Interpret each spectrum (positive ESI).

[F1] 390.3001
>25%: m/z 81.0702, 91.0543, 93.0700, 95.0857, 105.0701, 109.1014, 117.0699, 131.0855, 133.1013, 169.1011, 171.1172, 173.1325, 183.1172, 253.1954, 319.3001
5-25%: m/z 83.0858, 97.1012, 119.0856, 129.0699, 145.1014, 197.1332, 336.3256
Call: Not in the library, but it fragments like FA 20:5 amide of glycine offset by +30.0470 = +C2H6. That gives C24H39NO3 ([M+H]+). The formula is firmer than the structure. RT = 658 s.
Assigned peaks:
- 81.0702 C6H9+
- 83.0858 C6H11+
- 91.0543 C7H7+
- 93.0700 C7H9+
- 95.0857 C7H11+
- 97.1012 C7H13+
- 105.0701 C8H9+
- 109.1014 C8H13+
- 117.0699 C9H9+
- 119.0856 C9H11+
- 129.0699 C10H9+
- 131.0855 C10H11+
- 145.1014 C11H13+
- 169.1011 C13H13+
- 171.1172 C13H15+
- 173.1325 C13H17+
- 183.1172 C14H15+
- 197.1332 C15H17+

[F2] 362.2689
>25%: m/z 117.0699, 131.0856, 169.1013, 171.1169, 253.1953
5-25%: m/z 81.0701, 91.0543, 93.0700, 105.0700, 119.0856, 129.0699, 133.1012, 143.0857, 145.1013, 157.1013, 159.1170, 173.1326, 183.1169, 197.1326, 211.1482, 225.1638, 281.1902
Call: Composition C22H36NO3+; not identified further. RT = 658 s.
Assigned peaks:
- 81.0701 C6H9+
- 91.0543 C7H7+
- 93.0700 C7H9+
- 105.0700 C8H9+
- 117.0699 C9H9+
- 119.0856 C9H11+
- 129.0699 C10H9+
- 131.0856 C10H11+
- 143.0857 C11H11+
- 145.1013 C11H13+
- 157.1013 C12H13+
- 159.1170 C12H15+
- 169.1013 C13H13+
- 171.1169 C13H15+
- 173.1326 C13H17+
- 183.1169 C14H15+
- 197.1326 C15H17+
- 253.1953 C19H25+
- 281.1902 C20H25O+ (C2H11NO2 lost)

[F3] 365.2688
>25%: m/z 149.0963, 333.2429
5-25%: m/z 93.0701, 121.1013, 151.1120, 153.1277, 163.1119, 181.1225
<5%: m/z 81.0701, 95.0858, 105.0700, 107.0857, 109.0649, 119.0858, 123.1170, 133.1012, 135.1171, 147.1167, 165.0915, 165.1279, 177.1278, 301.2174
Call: Composition C22H37O4+; not identified further. RT = 661 s.
Assigned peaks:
- 81.0701 C6H9+
- 93.0701 C7H9+
- 147.1167 C11H15+
- 149.0963 C10H13O+
- 151.1120 C10H15O+
- 153.1277 C10H17O+
- 163.1119 C11H15O+
- 181.1225 C11H17O2+
- 333.2429 C21H33O3+ (CH4O lost)

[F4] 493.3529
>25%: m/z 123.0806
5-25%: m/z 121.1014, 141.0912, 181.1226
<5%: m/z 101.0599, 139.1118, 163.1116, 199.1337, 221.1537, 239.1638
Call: Ion formula probably C29H49O6+. RT = 664 s.
Assigned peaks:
- 101.0599 C5H9O2+
- 141.0912 C8H13O2+
- 181.1226 C11H17O2+

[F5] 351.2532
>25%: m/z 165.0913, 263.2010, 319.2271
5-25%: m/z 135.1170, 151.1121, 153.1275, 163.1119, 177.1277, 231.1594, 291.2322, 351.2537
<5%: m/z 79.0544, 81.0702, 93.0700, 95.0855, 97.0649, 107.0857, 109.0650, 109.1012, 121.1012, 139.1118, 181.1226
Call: Likely formula C21H34O4 ([M+H]+, ion C21H35O4+). RT = 666 s.
Assigned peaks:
- 93.0700 C7H9+
- 97.0649 C6H9O+
- 107.0857 C8H11+
- 135.1170 C10H15+
- 151.1121 C10H15O+
- 153.1275 C10H17O+
- 163.1119 C11H15O+
- 165.0913 C10H13O2+
- 177.1277 C12H17O+
- 231.1594 C12H23O4+
- 263.2010 C17H27O2+ (C4H8O2 lost)
- 291.2322 C19H31O2+ (C2H4O2 lost)
- 319.2271 C20H31O3+ (CH4O lost)
- 351.2537 C21H35O4+ precursor

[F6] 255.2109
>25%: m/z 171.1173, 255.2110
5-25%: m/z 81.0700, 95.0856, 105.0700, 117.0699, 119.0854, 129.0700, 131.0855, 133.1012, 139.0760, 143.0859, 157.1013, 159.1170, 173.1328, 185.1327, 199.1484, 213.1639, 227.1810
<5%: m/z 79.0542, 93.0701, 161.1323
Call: Composition C19H27+; not identified further. RT = 669 s.
Assigned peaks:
- 79.0542 C6H7+
- 81.0700 C6H9+
- 93.0701 C7H9+
- 95.0856 C7H11+
- 105.0700 C8H9+
- 117.0699 C9H9+
- 119.0854 C9H11+
- 129.0700 C10H9+
- 131.0855 C10H11+
- 143.0859 C11H11+
- 157.1013 C12H13+ (C7H14 lost)
- 159.1170 C12H15+ (C7H12 lost)
- 161.1323 C12H17+ (C7H10 lost)
- 171.1173 C13H15+ (C6H12 lost)
- 173.1328 C13H17+ (C6H10 lost)
- 185.1327 C14H17+ (C5H10 lost)
- 199.1484 C15H19+ (C4H8 lost)
- 213.1639 C16H21+ (C3H6 lost)
- 255.2110 C19H27+ precursor

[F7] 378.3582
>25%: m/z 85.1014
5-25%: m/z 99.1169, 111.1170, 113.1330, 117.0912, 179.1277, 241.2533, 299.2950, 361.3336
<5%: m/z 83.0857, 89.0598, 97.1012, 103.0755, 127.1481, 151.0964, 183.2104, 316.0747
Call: Likely formula C21H44O4 ([M+NH4]+, ion C21H48NO4+). RT = 688 s.
Assigned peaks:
- 83.0857 C6H11+
- 85.1014 C6H13+
- 97.1012 C7H13+
- 99.1169 C7H15+
- 103.0755 C5H11O2+
- 111.1170 C8H15+
- 113.1330 C8H17+
- 117.0912 C6H13O2+
- 127.1481 C9H19+
- 179.1277 C8H19O4+
- 183.2104 C13H27+
- 299.2950 C19H39O2+ (C2H9NO2 lost)

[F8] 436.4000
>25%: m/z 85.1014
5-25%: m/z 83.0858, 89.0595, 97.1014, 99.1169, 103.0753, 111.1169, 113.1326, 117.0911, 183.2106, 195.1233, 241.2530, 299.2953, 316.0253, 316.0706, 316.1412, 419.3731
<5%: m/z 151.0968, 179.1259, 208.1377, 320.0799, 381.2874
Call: Likely formula C24H50O5 ([M+NH4]+, ion C24H54NO5+). Class: Organooxygen compounds. RT = 702 s.
Candidates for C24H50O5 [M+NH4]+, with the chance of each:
- CCCCCCCCCCCCCOCC(C)OCC(C)OCC(C)OCCO (in silico) (0.07)
- CCCCCCCCCCCCCOCC(C)OCC(C)OCCOCCOC (in silico) (0.06)
- other (0.87)
Assigned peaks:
- 83.0858 C6H11+
- 85.1014 C6H13+
- 97.1014 C7H13+
- 99.1169 C7H15+
- 103.0753 C5H11O2+
- 111.1169 C8H15+
- 113.1326 C8H17+
- 117.0911 C6H13O2+
- 151.0968 C6H15O4+
- 183.2106 C13H27+
- 195.1233 C8H19O5+
- 419.3731 C24H51O5+ (NH3 lost)

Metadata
Sample origin: Pseudo-nitzschia cuspidata
Instrument: Q Exactive
Sample: method: Q Exactive; treatment: jasmonic acid
Data set: 220420 PcuspJA EnvMetabOrbi
MassIVE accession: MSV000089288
